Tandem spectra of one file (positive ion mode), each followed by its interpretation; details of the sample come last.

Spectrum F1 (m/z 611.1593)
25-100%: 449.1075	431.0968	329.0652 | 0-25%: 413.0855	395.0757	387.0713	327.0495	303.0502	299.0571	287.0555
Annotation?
Level 3: C27H30O16 | [M+H]+ | O=c1cc(-c2ccc(O)c(O)c2)oc2c(C3OC(CO)C(O)C(O)C3OC3OC(CO)C(O)C(O)C3O)c(O)cc(O)c12 or isomer. (Phenylpropanoids and polyketides / Flavonoids). RT 4.2 min.
Annotated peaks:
  m/z 449.1075 C21H21O11+
  m/z 431.0968 C21H19O10+
  m/z 413.0855 C21H17O9+
  m/z 329.0652 C17H13O7+
  m/z 303.0502 C15H11O7+
  m/z 287.0555 C15H11O6+

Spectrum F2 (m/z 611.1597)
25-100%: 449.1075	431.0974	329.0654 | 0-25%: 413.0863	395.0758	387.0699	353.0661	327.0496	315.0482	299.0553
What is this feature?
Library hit: Oc1cc(O)c2c(=O)cc(-c3ccc(O)c(O)c3)oc2c1C1OC(CO)C(O)C(O)C1OC1OC(CO)C(O)C(O)C1O; C27H30O16; [M+H]+. Isomers are not excluded. RT 4.3 min.
Annotated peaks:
  m/z 449.1075 C21H21O11+
  m/z 431.0974 C21H19O10+
  m/z 413.0863 C21H17O9+
  m/z 353.0661 C19H13O7+
  m/z 329.0654 C17H13O7+
  m/z 299.0553 C16H11O6+

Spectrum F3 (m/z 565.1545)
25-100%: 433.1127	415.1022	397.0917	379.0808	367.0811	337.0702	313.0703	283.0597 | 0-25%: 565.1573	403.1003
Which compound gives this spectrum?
Ion C26H29O14+, likely [M+H]+ of C26H28O14; structure open. (p = 0.97). RT 4.3 min.
Candidates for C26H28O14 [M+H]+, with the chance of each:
  O=c1cc(-c2ccc(O)cc2)oc2c(C3OC(CO)C(O)C(O)C3OC3OCC(O)C(O)C3O)c(O)cc(O)c12: 34%
  Isovitexin 2''-O-arabinoside, O=c1cc(-c2ccc(O)cc2)oc2cc(O)c(C3OC(CO)C(O)C(O)C3OC3OCC(O)C(O)C3O)c(O)c12: 13%
  something else: 53%
Annotated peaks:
  m/z 565.1573 precursor
  m/z 433.1127 C21H21O10+
  m/z 415.1022 C21H19O9+
  m/z 397.0917 C21H17O8+
  m/z 367.0811 C20H15O7+
  m/z 337.0702 C19H13O6+
  m/z 313.0703 C17H13O6+
  m/z 283.0597 C16H11O5+

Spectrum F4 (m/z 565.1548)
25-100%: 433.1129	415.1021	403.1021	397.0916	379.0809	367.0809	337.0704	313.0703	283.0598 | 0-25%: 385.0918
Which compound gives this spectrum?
Ion C26H29O14+, likely [M+H]+ of C26H28O14; structure open. (p = 0.96). RT 4.3 min.
Candidates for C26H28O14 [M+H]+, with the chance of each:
  O=c1cc(-c2ccc(O)cc2)oc2c(C3OC(CO)C(O)C(O)C3OC3OCC(O)C(O)C3O)c(O)cc(O)c12: 34%
  Isovitexin 2''-O-arabinoside, O=c1cc(-c2ccc(O)cc2)oc2cc(O)c(C3OC(CO)C(O)C(O)C3OC3OCC(O)C(O)C3O)c(O)c12: 13%
  something else: 53%
Annotated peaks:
  m/z 433.1129 C21H21O10+
  m/z 415.1021 C21H19O9+
  m/z 403.1021 C20H19O9+
  m/z 397.0916 C21H17O8+
  m/z 385.0918 C20H17O8+
  m/z 367.0809 C20H15O7+
  m/z 337.0704 C19H13O6+
  m/z 313.0703 C17H13O6+
  m/z 283.0598 C16H11O5+

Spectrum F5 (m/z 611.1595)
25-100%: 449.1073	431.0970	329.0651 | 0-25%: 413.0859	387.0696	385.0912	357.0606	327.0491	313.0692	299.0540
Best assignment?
[M+H]+ of C27H30O16; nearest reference O=c1cc(-c2ccc(O)c(O)c2)oc2c(C3OC(CO)C(O)C(O)C3OC3OC(CO)C(O)C(O)C3O)c(O)cc(O)c12, or a close isomer. Compound class: Phenylpropanoids and polyketides / Flavonoids. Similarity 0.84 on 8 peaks. RT 4.3 min.
Annotated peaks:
  m/z 449.1073 C21H21O11+
  m/z 431.0970 C21H19O10+
  m/z 413.0859 C21H17O9+
  m/z 329.0651 C17H13O7+
  m/z 299.0540 C16H11O6+

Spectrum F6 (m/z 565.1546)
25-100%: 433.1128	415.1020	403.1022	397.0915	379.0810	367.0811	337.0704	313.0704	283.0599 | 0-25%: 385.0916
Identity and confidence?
Ion C26H29O14+, likely [M+H]+ of C26H28O14; structure open. (p = 0.96). RT 4.3 min.
Candidates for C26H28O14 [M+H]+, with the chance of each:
  O=c1cc(-c2ccc(O)cc2)oc2c(C3OC(CO)C(O)C(O)C3OC3OCC(O)C(O)C3O)c(O)cc(O)c12: 34%
  Isovitexin 2''-O-arabinoside, O=c1cc(-c2ccc(O)cc2)oc2cc(O)c(C3OC(CO)C(O)C(O)C3OC3OCC(O)C(O)C3O)c(O)c12: 13%
  something else: 53%
Annotated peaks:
  m/z 433.1128 C21H21O10+
  m/z 415.1020 C21H19O9+
  m/z 403.1022 C20H19O9+
  m/z 397.0915 C21H17O8+
  m/z 385.0916 C20H17O8+
  m/z 367.0811 C20H15O7+
  m/z 337.0704 C19H13O6+
  m/z 313.0704 C17H13O6+
  m/z 283.0599 C16H11O5+

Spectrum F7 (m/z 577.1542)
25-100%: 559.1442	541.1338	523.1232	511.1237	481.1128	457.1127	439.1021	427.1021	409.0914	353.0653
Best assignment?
The ion is C27H29O14+. (p = 1.00). RT 4.3 min.
Candidates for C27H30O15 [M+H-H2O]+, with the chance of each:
  Vicenin 2, O=c1cc(-c2ccc(O)cc2)oc2c(C3OC(CO)C(O)C(O)C3O)c(O)c(C3OC(CO)C(O)C(O)C3O)c(O)c12: 20%
  O=c1c(-c2ccc(O)cc2)coc2c(C3OC(CO)C(O)C(O)C3O)c(O)c(C3OC(CO)C(O)C(O)C3O)c(O)c12: 6%
  something else: 74%
Annotated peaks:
  m/z 559.1442 C27H27O13+ (H2O lost)
  m/z 541.1338 C27H25O12+ (2 H2O lost)
  m/z 523.1232 C27H23O11+ (3 H2O lost)
  m/z 511.1237 C26H23O11+ (CH6O3 lost)
  m/z 481.1128 C25H21O10+ (C2H8O4 lost)
  m/z 457.1127 C23H21O10+
  m/z 439.1021 C23H19O9+
  m/z 427.1021 C22H19O9+
  m/z 409.0914 C22H17O8+
  m/z 353.0653 C19H13O7+

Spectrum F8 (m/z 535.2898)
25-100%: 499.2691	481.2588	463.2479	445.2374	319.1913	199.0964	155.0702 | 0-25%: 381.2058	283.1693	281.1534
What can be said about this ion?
Ion C29H43O9+, likely [M+H]+ of C29H42O9; structure open. (p = 0.93). RT 4.3 min.
Annotated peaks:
  m/z 499.2691 C29H39O7+ (2 H2O lost)
  m/z 481.2588 C29H37O6+ (3 H2O lost)
  m/z 463.2479 C29H35O5+ (H8O4 lost)
  m/z 445.2374 C29H33O4+ (H10O5 lost)
  m/z 319.1913 C19H27O4+
  m/z 283.1693 C19H23O2+
  m/z 281.1534 C19H21O2+
  m/z 199.0964 C10H15O4+
  m/z 155.0702 C8H11O3+

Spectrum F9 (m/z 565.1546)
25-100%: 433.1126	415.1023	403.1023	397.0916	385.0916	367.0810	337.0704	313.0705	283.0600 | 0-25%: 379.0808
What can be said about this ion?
Ion C26H29O14+, likely [M+H]+ of C26H28O14; structure open. (p = 0.95). RT 4.3 min.
Annotated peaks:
  m/z 433.1126 C21H21O10+
  m/z 415.1023 C21H19O9+
  m/z 403.1023 C20H19O9+
  m/z 397.0916 C21H17O8+
  m/z 385.0916 C20H17O8+
  m/z 367.0810 C20H15O7+
  m/z 337.0704 C19H13O6+
  m/z 313.0705 C17H13O6+
  m/z 283.0600 C16H11O5+

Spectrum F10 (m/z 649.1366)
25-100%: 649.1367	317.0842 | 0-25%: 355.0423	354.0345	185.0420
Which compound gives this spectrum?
Ion C27H30NaO17+, likely [M+Na]+ of C27H30O17; structure open. Likely class: Flavonoids. (p = 0.99). RT 4.3 min.
Annotated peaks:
  m/z 649.1367 precursor
  m/z 355.0423 C16H12NaO8+
  m/z 317.0842 C11H18NaO9+
  m/z 185.0420 C6H10NaO5+

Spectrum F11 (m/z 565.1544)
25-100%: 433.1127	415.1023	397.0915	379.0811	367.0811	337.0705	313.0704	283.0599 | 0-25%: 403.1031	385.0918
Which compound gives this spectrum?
Ion C26H29O14+, likely [M+H]+ of C26H28O14; structure open. (p = 0.96). RT 4.3 min.
Candidates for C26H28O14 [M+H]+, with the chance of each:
  O=c1cc(-c2ccc(O)cc2)oc2c(C3OC(CO)C(O)C(O)C3OC3OCC(O)C(O)C3O)c(O)cc(O)c12: 34%
  Isovitexin 2''-O-arabinoside, O=c1cc(-c2ccc(O)cc2)oc2cc(O)c(C3OC(CO)C(O)C(O)C3OC3OCC(O)C(O)C3O)c(O)c12: 13%
  something else: 53%
Annotated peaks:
  m/z 433.1127 C21H21O10+
  m/z 415.1023 C21H19O9+
  m/z 403.1031 C20H19O9+
  m/z 397.0915 C21H17O8+
  m/z 385.0918 C20H17O8+
  m/z 367.0811 C20H15O7+
  m/z 337.0705 C19H13O6+
  m/z 313.0704 C17H13O6+
  m/z 283.0599 C16H11O5+

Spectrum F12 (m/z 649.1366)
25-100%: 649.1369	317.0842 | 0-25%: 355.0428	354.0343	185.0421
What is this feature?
Ion C27H30NaO17+, likely [M+Na]+ of C27H30O17; structure open. Likely class: Flavonoids. (p = 0.99). RT 4.4 min.
Annotated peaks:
  m/z 649.1369 precursor
  m/z 355.0428 C16H12NaO8+
  m/z 317.0842 C11H18NaO9+
  m/z 185.0421 C6H10NaO5+

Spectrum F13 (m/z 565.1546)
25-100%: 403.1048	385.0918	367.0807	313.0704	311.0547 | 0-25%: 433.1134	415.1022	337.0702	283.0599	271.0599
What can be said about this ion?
Ion C26H29O14+, likely [M+H]+ of C26H28O14; structure open. Likely class: Flavonoids. (p = 0.95). RT 4.4 min.
Annotated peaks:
  m/z 433.1134 C21H21O10+
  m/z 415.1022 C21H19O9+
  m/z 403.1048 C20H19O9+
  m/z 385.0918 C20H17O8+
  m/z 367.0807 C20H15O7+
  m/z 337.0702 C19H13O6+
  m/z 313.0704 C17H13O6+
  m/z 311.0547 C17H11O6+
  m/z 283.0599 C16H11O5+
  m/z 271.0599 C15H11O5+

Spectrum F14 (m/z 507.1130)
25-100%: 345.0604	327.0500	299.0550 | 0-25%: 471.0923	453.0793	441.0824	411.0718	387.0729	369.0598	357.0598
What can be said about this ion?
Ion C23H23O13+, likely [M+H]+ of C23H22O13; structure open. (p = 0.96). RT 4.4 min.
Annotated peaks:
  m/z 471.0923 C23H19O11+ (2 H2O lost)
  m/z 441.0824 C22H17O10+ (CH6O3 lost)
  m/z 411.0718 C21H15O9+ (C2H8O4 lost)
  m/z 387.0729 C19H15O9+
  m/z 369.0598 C19H13O8+
  m/z 357.0598 C18H13O8+
  m/z 345.0604 C17H13O8+
  m/z 327.0500 C17H11O7+
  m/z 299.0550 C16H11O6+

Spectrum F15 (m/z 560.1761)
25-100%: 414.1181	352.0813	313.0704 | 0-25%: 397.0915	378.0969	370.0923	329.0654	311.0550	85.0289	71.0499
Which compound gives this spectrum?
Ion C27H30NO12+, likely [M+H]+ of C27H29NO12; structure open. Likely class: Flavonoids. (p = 0.92). RT 4.4 min.
Annotated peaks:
  m/z 414.1181 C21H20NO8+
  m/z 397.0915 C21H17O8+
  m/z 378.0969 C21H16NO6+
  m/z 370.0923 C19H16NO7+
  m/z 352.0813 C19H14NO6+
  m/z 329.0654 C17H13O7+
  m/z 313.0704 C17H13O6+
  m/z 311.0550 C17H11O6+
  m/z 85.0289 C4H5O2+
  m/z 71.0499 C4H7O+

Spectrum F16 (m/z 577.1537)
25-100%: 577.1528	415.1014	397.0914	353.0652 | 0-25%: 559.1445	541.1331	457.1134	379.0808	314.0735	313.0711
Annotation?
The ion is C27H29O14+. (p = 1.00). RT 4.4 min.
Annotated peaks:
  m/z 577.1528 precursor
  m/z 559.1445 C27H27O13+ (H2O lost)
  m/z 541.1331 C27H25O12+ (2 H2O lost)
  m/z 457.1134 C23H21O10+
  m/z 415.1014 C21H19O9+
  m/z 397.0914 C21H17O8+
  m/z 379.0808 C21H15O7+
  m/z 353.0652 C19H13O7+
  m/z 313.0711 C17H13O6+

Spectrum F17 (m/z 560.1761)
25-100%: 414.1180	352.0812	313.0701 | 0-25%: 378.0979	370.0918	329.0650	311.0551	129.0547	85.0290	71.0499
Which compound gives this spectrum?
Ion C27H30NO12+, likely [M+H]+ of C27H29NO12; structure open. Likely class: Flavonoids. (p = 0.91). RT 4.4 min.
Annotated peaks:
  m/z 414.1180 C21H20NO8+
  m/z 378.0979 C21H16NO6+
  m/z 370.0918 C19H16NO7+
  m/z 352.0812 C19H14NO6+
  m/z 329.0650 C17H13O7+
  m/z 313.0701 C17H13O6+
  m/z 311.0551 C17H11O6+
  m/z 129.0547 C6H9O3+
  m/z 85.0290 C4H5O2+
  m/z 71.0499 C4H7O+

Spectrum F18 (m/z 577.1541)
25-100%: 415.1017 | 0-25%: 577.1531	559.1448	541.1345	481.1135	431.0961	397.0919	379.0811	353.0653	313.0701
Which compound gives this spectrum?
The ion is C27H29O14+. (p = 1.00). RT 4.4 min.
Annotated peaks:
  m/z 577.1531 precursor
  m/z 559.1448 C27H27O13+ (H2O lost)
  m/z 541.1345 C27H25O12+ (2 H2O lost)
  m/z 481.1135 C25H21O10+ (C2H8O4 lost)
  m/z 431.0961 C21H19O10+
  m/z 415.1017 C21H19O9+
  m/z 397.0919 C21H17O8+
  m/z 379.0811 C21H15O7+
  m/z 353.0653 C19H13O7+
  m/z 313.0701 C17H13O6+

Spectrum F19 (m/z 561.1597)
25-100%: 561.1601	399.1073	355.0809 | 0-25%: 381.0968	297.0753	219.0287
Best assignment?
The ion is C27H29O13+. Likely class: Flavonoids. (p = 0.99). RT 4.4 min.
Annotated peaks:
  m/z 561.1601 precursor
  m/z 399.1073 C21H19O8+
  m/z 381.0968 C21H17O7+
  m/z 355.0809 C19H15O7+
  m/z 219.0287 C11H7O5+

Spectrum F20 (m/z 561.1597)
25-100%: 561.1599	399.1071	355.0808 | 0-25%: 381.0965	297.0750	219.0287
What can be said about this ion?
The ion is C27H29O13+. Likely class: Flavonoids. (p = 0.99). RT 4.4 min.
Annotated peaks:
  m/z 561.1599 precursor
  m/z 399.1071 C21H19O8+
  m/z 381.0965 C21H17O7+
  m/z 355.0808 C19H15O7+
  m/z 219.0287 C11H7O5+

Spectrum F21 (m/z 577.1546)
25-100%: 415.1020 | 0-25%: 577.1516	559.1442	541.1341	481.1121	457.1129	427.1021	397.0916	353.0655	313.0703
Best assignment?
The ion is C27H29O14+. (p = 1.00). RT 4.4 min.
Annotated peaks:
  m/z 577.1516 precursor
  m/z 559.1442 C27H27O13+ (H2O lost)
  m/z 541.1341 C27H25O12+ (2 H2O lost)
  m/z 481.1121 C25H21O10+ (C2H8O4 lost)
  m/z 457.1129 C23H21O10+
  m/z 427.1021 C22H19O9+
  m/z 415.1020 C21H19O9+
  m/z 397.0916 C21H17O8+
  m/z 353.0655 C19H13O7+
  m/z 313.0703 C17H13O6+

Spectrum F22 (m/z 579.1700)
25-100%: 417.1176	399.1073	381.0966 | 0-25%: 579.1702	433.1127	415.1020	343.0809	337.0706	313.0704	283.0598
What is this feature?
The ion is C27H31O14+. Likely class: Flavonoids. (p = 1.00). RT 4.4 min.
Annotated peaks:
  m/z 579.1702 precursor
  m/z 433.1127 C21H21O10+
  m/z 417.1176 C21H21O9+
  m/z 415.1020 C21H19O9+
  m/z 399.1073 C21H19O8+
  m/z 381.0966 C21H17O7+
  m/z 337.0706 C19H13O6+
  m/z 313.0704 C17H13O6+

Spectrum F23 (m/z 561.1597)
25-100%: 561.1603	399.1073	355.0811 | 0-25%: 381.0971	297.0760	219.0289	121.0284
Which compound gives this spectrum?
The ion is C27H29O13+. Likely class: Flavonoids. (p = 0.99). RT 4.4 min.
Annotated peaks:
  m/z 561.1603 precursor
  m/z 399.1073 C21H19O8+
  m/z 381.0971 C21H17O7+
  m/z 355.0811 C19H15O7+
  m/z 219.0289 C11H7O5+

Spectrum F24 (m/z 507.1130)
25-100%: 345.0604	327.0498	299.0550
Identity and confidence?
The ion is C23H23O13+. (p = 0.98). RT 4.4 min.
Annotated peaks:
  m/z 345.0604 C17H13O8+
  m/z 327.0498 C17H11O7+
  m/z 299.0550 C16H11O6+

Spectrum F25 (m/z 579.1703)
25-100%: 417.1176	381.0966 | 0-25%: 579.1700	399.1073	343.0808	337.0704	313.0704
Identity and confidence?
The ion is C27H31O14+. Likely class: Flavonoids. (p = 1.00). RT 4.5 min.
Annotated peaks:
  m/z 579.1700 precursor
  m/z 417.1176 C21H21O9+
  m/z 399.1073 C21H19O8+
  m/z 381.0966 C21H17O7+
  m/z 337.0704 C19H13O6+
  m/z 313.0704 C17H13O6+

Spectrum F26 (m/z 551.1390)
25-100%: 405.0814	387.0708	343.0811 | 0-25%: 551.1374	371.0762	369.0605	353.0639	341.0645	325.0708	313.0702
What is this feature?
Ion C25H27O14+, likely [M+H]+ of C25H26O14; structure open. (p = 0.84). RT 4.5 min.
Annotated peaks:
  m/z 551.1374 precursor
  m/z 405.0814 C19H17O10+
  m/z 387.0708 C19H15O9+
  m/z 371.0762 C19H15O8+
  m/z 369.0605 C19H13O8+
  m/z 343.0811 C18H15O7+
  m/z 325.0708 C18H13O6+
  m/z 313.0702 C17H13O6+

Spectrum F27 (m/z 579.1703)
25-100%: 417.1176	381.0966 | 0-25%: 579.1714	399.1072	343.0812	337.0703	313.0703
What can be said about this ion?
The ion is C27H31O14+. Likely class: Flavonoids. (p = 1.00). RT 4.5 min.
Annotated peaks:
  m/z 579.1714 precursor
  m/z 417.1176 C21H21O9+
  m/z 399.1072 C21H19O8+
  m/z 381.0966 C21H17O7+
  m/z 337.0703 C19H13O6+
  m/z 313.0703 C17H13O6+

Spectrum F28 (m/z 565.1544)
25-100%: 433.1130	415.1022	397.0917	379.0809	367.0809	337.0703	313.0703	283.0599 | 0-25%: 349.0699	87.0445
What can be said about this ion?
Ion C26H29O14+, likely [M+H]+ of C26H28O14; structure open. (p = 0.96). RT 4.5 min.
Candidates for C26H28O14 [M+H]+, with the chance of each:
  O=c1cc(-c2ccc(O)cc2)oc2c(C3OC(CO)C(O)C(O)C3OC3OCC(O)C(O)C3O)c(O)cc(O)c12: 34%
  Isovitexin 2''-O-arabinoside, O=c1cc(-c2ccc(O)cc2)oc2cc(O)c(C3OC(CO)C(O)C(O)C3OC3OCC(O)C(O)C3O)c(O)c12: 13%
  something else: 53%
Annotated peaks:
  m/z 433.1130 C21H21O10+
  m/z 415.1022 C21H19O9+
  m/z 397.0917 C21H17O8+
  m/z 367.0809 C20H15O7+
  m/z 337.0703 C19H13O6+
  m/z 313.0703 C17H13O6+
  m/z 283.0599 C16H11O5+
  m/z 87.0445 C4H7O2+

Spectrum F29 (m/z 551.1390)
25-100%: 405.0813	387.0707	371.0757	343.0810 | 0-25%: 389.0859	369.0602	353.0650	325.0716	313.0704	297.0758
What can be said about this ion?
Ion C25H27O14+, likely [M+H]+ of C25H26O14; structure open. (p = 0.84). RT 4.5 min.
Annotated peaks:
  m/z 405.0813 C19H17O10+
  m/z 389.0859 C19H17O9+
  m/z 387.0707 C19H15O9+
  m/z 371.0757 C19H15O8+
  m/z 369.0602 C19H13O8+
  m/z 353.0650 C19H13O7+
  m/z 343.0810 C18H15O7+
  m/z 313.0704 C17H13O6+
  m/z 297.0758 C17H13O5+

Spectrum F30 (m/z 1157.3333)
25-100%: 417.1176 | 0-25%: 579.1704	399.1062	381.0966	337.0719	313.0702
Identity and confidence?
The ion is C54H61O28+. Likely class: Flavonoids. (p = 1.00). RT 4.5 min.
Annotated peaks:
  m/z 417.1176 C21H21O9+
  m/z 399.1062 C21H19O8+
  m/z 381.0966 C21H17O7+
  m/z 313.0702 C17H13O6+

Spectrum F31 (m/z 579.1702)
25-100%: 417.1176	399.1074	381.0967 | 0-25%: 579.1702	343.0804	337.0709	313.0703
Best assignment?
The ion is C27H31O14+. Likely class: Flavonoids. (p = 1.00). RT 4.5 min.
Annotated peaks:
  m/z 579.1702 precursor
  m/z 417.1176 C21H21O9+
  m/z 399.1074 C21H19O8+
  m/z 381.0967 C21H17O7+
  m/z 337.0709 C19H13O6+
  m/z 313.0703 C17H13O6+

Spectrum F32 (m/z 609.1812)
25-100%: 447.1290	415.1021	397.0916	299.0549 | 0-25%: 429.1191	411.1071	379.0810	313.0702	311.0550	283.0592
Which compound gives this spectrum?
Ion C28H33O15+, likely [M+H]+ of C28H32O15; structure open. (p = 0.89). RT 4.5 min.
Annotated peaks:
  m/z 447.1290 C22H23O10+
  m/z 429.1191 C22H21O9+
  m/z 415.1021 C21H19O9+
  m/z 411.1071 C22H19O8+
  m/z 397.0916 C21H17O8+
  m/z 313.0702 C17H13O6+
  m/z 311.0550 C17H11O6+
  m/z 299.0549 C16H11O6+
  m/z 283.0592 C16H11O5+

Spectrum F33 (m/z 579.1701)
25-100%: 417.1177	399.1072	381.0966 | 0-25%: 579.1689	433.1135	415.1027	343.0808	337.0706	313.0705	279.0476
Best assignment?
The ion is C27H31O14+. Likely class: Flavonoids. (p = 1.00). RT 4.5 min.
Annotated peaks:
  m/z 579.1689 precursor
  m/z 433.1135 C21H21O10+
  m/z 417.1177 C21H21O9+
  m/z 399.1072 C21H19O8+
  m/z 381.0966 C21H17O7+
  m/z 337.0706 C19H13O6+
  m/z 313.0705 C17H13O6+

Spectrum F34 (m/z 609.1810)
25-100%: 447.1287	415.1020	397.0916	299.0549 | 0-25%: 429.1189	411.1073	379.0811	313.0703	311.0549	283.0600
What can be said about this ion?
Ion C28H33O15+, likely [M+H]+ of C28H32O15; structure open. (p = 0.89). RT 4.5 min.
Annotated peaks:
  m/z 447.1287 C22H23O10+
  m/z 429.1189 C22H21O9+
  m/z 415.1020 C21H19O9+
  m/z 411.1073 C22H19O8+
  m/z 397.0916 C21H17O8+
  m/z 313.0703 C17H13O6+
  m/z 311.0549 C17H11O6+
  m/z 299.0549 C16H11O6+
  m/z 283.0600 C16H11O5+

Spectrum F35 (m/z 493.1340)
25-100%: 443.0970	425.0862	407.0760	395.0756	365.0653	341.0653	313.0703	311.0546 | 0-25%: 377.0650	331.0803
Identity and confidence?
The ion is C23H25O12+. Likely class: Anthracenes. (p = 1.00). RT 4.5 min.
Annotated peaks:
  m/z 443.0970 C22H19O10+ (CH6O2 lost)
  m/z 425.0862 C22H17O9+ (CH8O3 lost)
  m/z 407.0760 C22H15O8+ (CH10O4 lost)
  m/z 395.0756 C21H15O8+ (C2H10O4 lost)
  m/z 377.0650 C21H13O7+
  m/z 365.0653 C20H13O7+
  m/z 341.0653 C18H13O7+
  m/z 331.0803 C17H15O7+
  m/z 313.0703 C17H13O6+
  m/z 311.0546 C17H11O6+

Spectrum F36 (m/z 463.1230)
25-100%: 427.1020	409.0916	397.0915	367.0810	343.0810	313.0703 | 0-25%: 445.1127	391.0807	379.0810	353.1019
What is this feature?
The ion is C22H23O11+. Likely class: Flavonoids. (p = 1.00). RT 4.5 min.
Annotated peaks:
  m/z 445.1127 C22H21O10+ (H2O lost)
  m/z 427.1020 C22H19O9+ (2 H2O lost)
  m/z 409.0916 C22H17O8+ (3 H2O lost)
  m/z 397.0915 C21H17O8+ (CH6O3 lost)
  m/z 391.0807 C22H15O7+ (H8O4 lost)
  m/z 379.0810 C21H15O7+ (CH8O4 lost)
  m/z 367.0810 C20H15O7+ (C2H8O4 lost)
  m/z 353.1019 C20H17O6+
  m/z 343.0810 C18H15O7+
  m/z 313.0703 C17H13O6+

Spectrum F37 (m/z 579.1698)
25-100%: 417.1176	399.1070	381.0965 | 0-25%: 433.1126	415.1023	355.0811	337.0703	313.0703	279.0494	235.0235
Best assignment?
The ion is C27H31O14+. Likely class: Flavonoids. (p = 1.00). RT 4.5 min.
Annotated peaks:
  m/z 433.1126 C21H21O10+
  m/z 417.1176 C21H21O9+
  m/z 415.1023 C21H19O9+
  m/z 399.1070 C21H19O8+
  m/z 381.0965 C21H17O7+
  m/z 355.0811 C19H15O7+
  m/z 337.0703 C19H13O6+
  m/z 313.0703 C17H13O6+
  m/z 279.0494 C13H11O7+
  m/z 235.0235 C11H7O6+

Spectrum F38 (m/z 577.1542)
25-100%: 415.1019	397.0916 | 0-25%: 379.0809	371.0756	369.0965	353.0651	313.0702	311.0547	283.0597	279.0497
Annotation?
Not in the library, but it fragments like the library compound (CC1OC(c2c(O)cc3oc(-c4ccc(O)cc4)cc(=O)c3c2O)C(OC2OC(C)C(O)C(O)C2O)C(O)C1=O) offset by +15.9949 = +O. That gives C27H28O14 ([M+H]+). Treat the relationship as a lead only. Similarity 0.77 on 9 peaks. RT 4.6 min.
Annotated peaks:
  m/z 415.1019 C21H19O9+
  m/z 397.0916 C21H17O8+
  m/z 379.0809 C21H15O7+
  m/z 371.0756 C19H15O8+
  m/z 369.0965 C20H17O7+
  m/z 353.0651 C19H13O7+
  m/z 313.0702 C17H13O6+
  m/z 311.0547 C17H11O6+
  m/z 283.0597 C16H11O5+

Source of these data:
Sample origin: Ctenodon viscidulus
MS platform: Orbitrap Fusion
Run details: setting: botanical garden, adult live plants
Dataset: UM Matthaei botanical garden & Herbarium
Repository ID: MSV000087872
